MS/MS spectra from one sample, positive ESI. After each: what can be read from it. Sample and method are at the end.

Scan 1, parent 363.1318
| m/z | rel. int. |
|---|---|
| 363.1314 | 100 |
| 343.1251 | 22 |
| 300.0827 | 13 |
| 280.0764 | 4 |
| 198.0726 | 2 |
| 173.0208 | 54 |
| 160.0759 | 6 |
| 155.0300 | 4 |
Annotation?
Level 3: C19H17F3N2O2 | [M+H]+ | c12cccc(=O)n1CC1CC2CN(C(=O)c2cccc(C(F)(F)F)c2)C1 or isomer. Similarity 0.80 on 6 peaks. Retention 4.8 min.
Fragment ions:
  363.1314 = precursor
  343.1251 = C19H17F2N2O2+ (HF lost)
  300.0827 = C17H12F2NO2+ (C2H6FN lost)
  173.0208 = C8H4F3O+

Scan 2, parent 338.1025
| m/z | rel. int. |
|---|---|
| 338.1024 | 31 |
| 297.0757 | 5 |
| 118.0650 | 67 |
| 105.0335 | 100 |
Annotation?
Ion formula probably C19H16NO5+. Estimated probability 0.82. Retention 4.9 min.
Fragment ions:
  338.1024 = precursor
  297.0757 = C17H13O5+ (C2H3N lost)
  118.0650 = C8H8N+
  105.0335 = C7H5O+

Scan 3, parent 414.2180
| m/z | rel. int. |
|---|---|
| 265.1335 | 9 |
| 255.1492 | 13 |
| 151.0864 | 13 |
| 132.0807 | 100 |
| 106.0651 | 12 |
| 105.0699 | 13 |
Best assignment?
C26H27N3O2, [M+H]+: CC(NC(=O)C(NC(=O)C1Cc2ccccc2CN1)c1ccccc1)c1ccccc1 or an isomer (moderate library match). Retention 5.1 min.
Fragment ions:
  265.1335 = C17H17N2O+
  255.1492 = C16H19N2O+
  151.0864 = C8H11N2O+
  132.0807 = C9H10N+
  106.0651 = C7H8N+
  105.0699 = C8H9+

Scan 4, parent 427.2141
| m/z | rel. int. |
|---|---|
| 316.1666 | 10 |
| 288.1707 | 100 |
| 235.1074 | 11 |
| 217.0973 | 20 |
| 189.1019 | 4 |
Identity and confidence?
[M+H]+ of C23H27FN4O3: CC(C)C(NC(=O)N1CC2CC(C1)c1cccc(=O)n1C2)C(=O)Nc1ccccc1F, or an isomer much like it. Estimated probability 0.92. Retention 5.0 min.
Fragment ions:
  288.1707 = C16H22N3O2+
  235.1074 = C12H15N2O3+
  189.1019 = C11H13N2O+
Ranked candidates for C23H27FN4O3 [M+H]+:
  CC(C)C(NC(=O)N1CC2CC(C1)c1cccc(=O)n1C2)C(=O)Nc1ccccc1F 27%
  CC(C)C(NC(=O)N1CC2CC(C1)c1cccc(=O)n1C2)C(=O)Nc1ccc(F)cc1 6%
  CC(C)C(NC(=O)N1CC2CC(C1)c1cccc(=O)n1C2)C(=O)Nc1cccc(F)c1 4%
  something else 63%

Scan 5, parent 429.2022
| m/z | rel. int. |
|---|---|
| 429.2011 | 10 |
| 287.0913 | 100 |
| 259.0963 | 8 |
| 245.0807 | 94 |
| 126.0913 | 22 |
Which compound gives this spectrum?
C23H29N2O6+; most likely C23H28N2O6 as [M+H]+. No structure assigned. Class: Coumarins and derivatives. Estimated probability 0.98. Retention 5.0 min.
Fragment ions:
  429.2011 = precursor
  287.0913 = C16H15O5+
  259.0963 = C15H15O4+
  245.0807 = C14H13O4+
  126.0913 = C7H12NO+

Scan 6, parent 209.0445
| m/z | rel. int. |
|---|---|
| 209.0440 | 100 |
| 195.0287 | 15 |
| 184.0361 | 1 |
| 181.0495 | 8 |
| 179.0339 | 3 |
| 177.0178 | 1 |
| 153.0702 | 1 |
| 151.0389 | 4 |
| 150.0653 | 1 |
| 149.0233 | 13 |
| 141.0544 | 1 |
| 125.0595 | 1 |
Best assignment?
The ion is C10H9O5+. Estimated probability 1.00. Retention 4.9 min.
Fragment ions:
  209.0440 = precursor
  195.0287 = C9H7O5+ (CH2 lost)
  181.0495 = C9H9O4+ (CO lost)
  179.0339 = C9H7O4+ (CH2O lost)
  177.0178 = C9H5O4+ (CH4O lost)
  151.0389 = C8H7O3+ (C2H2O2 lost)
  149.0233 = C8H5O3+ (C2H4O2 lost)
  125.0595 = C7H9O2+ (C3O3 lost)

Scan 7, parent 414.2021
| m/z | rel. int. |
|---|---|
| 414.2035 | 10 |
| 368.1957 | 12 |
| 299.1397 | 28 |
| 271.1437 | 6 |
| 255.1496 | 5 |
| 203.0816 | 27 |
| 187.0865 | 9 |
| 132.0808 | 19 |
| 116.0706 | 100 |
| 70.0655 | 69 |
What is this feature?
[M+H]+ of C22H27N3O5: O=C(O)C1CCCN1C(=O)CCCCCN1C(=O)C2Cc3ccccc3CN2C1=O. Class: Carboxylic acids and derivatives. Estimated probability 0.94. Retention 4.8 min.
Fragment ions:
  414.2035 = precursor
  368.1957 = C21H26N3O3+ (CH2O2 lost)
  299.1397 = C17H19N2O3+ (*C(=O)CCCCCN1C(=O)C2Cc3ccccc3CN2C1=O)
  271.1437 = C16H19N2O2+ (*CCCCCN1C(=O)C2Cc3ccccc3CN2C1=O)
  255.1496 = C16H19N2O+
  203.0816 = C11H11N2O2+ (*N1C(=O)C2Cc3ccccc3CN2C1=O)
  187.0865 = C11H11N2O+
  132.0808 = C9H10N+
  116.0706 = C5H10NO2+ (*N1CCCC1C(=O)O)
  70.0655 = C4H8N+ pyrrolinium (proline/pyrrolidine immonium)
Ranked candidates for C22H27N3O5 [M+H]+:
  O=C(O)C1CCCN1C(=O)CCCCCN1C(=O)C2Cc3ccccc3CN2C1=O 94%
  something else 6%

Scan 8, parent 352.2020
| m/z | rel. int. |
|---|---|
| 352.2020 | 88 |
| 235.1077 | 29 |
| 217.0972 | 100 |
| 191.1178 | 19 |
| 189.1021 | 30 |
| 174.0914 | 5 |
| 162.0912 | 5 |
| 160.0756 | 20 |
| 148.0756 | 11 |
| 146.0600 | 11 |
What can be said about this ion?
Level 3: C21H25N3O2 | [M+H]+ | CC(C)c1ccc(NC(=O)N2CC3CC(C2)c2cccc(=O)n2C3)cc1 or isomer. Compound class: Lupin alkaloids. Retention 4.9 min.
Fragment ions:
  352.2020 = precursor
  217.0972 = C12H13N2O2+
  191.1178 = C11H15N2O+
  189.1021 = C11H13N2O+
  174.0914 = C11H12NO+
  162.0912 = C10H12NO+
  160.0756 = C10H10NO+
  148.0756 = C9H10NO+
  146.0600 = C9H8NO+

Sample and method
Instrument: Q Exactive
Preparation in this study: Natural product library mixture, with and without UV exposure, analysed by LC-MS on a Q Exactive.
Material: natural products mixture
Treatment: UV light exposure
Title: NIH Natural products mixture exposed to UV light
